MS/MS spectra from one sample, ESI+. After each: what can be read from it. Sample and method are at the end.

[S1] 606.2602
475.1646  1.00 (C18H27N4O11+) / 606.2593  0.82 (precursor) / 245.0740  0.70 / 376.1691  0.66 /
203.0991  0.60 / 231.0948  0.58 (C7H13N5O4+•) / 346.1212  0.50 / 217.0780  0.30 /
476.1649  0.22 (C22H26N3O9+) / 588.2493  0.21 (C24H38N5O12+)
Best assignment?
C24H40N5O13+; most likely C24H39N5O13 as [M+H]+. No structure assigned. Elutes at 1.9 min.
Chance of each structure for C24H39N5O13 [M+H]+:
0.06 CCC(C)C(NC(=O)C(CCC(=O)O)NC(=O)C(CC(=O)O)NC(=O)C(CCC(=O)O)NC(=O)C(N)C(C)O)C(=O)O (in silico)
0.04 CC(C)CC(NC(=O)C(CCC(=O)O)NC(=O)C(CC(=O)O)NC(=O)C(CCC(=O)O)NC(=O)C(N)C(C)O)C(=O)O (in silico)
0.90 none of these

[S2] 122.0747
105.0483  1.00 (C3H9N2S+) / 122.0725  0.09 / 90.9166  0.07 / 106.0409  0.04
Which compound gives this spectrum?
C3H12N3S+; most likely C3H11N3S as [M+H]+. No structure assigned. Elutes at 8.2 min.
Chance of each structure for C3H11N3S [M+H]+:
0.15 CS(N)(N)N1CC1
0.05 CS(C)(N)C(=N)N
0.80 none of these

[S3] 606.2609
606.2596  1.00 (precursor) / 475.1650  0.95 (C18H27N4O11+) / 346.1215  0.78 / 245.0730  0.73 (C4H13N4O8+) /
203.0992  0.61 / 231.0949  0.51 (C7H13N5O4+•) / 376.1710  0.49 (C15H26N3O8+) / 217.0796  0.34 /
447.1692  0.23 (C17H27N4O10+) / 140.0645  0.22
Which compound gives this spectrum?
C24H40N5O13+; most likely C24H39N5O13 as [M+H]+. No structure assigned. Elutes at 1.9 min.

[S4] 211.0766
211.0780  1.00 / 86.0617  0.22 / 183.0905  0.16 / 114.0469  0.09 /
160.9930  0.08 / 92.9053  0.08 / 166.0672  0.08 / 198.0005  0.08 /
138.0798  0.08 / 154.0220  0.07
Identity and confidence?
Unassigned. Elutes at 5.6 min.

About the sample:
Study organism: Homo sapiens
Acquired on: maXis
Study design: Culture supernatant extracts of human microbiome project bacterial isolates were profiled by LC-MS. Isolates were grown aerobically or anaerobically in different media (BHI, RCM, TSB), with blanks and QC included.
Sample: medium: tryptic soy broth; strain: Escherichia coli MS 110-3; material: culture supernatant; setting: aerobic; extract: SPE, 100% methanol elution; method: C18 reverse phase, positive ESI, maXis Impact HD
Study: HMP cultures full set
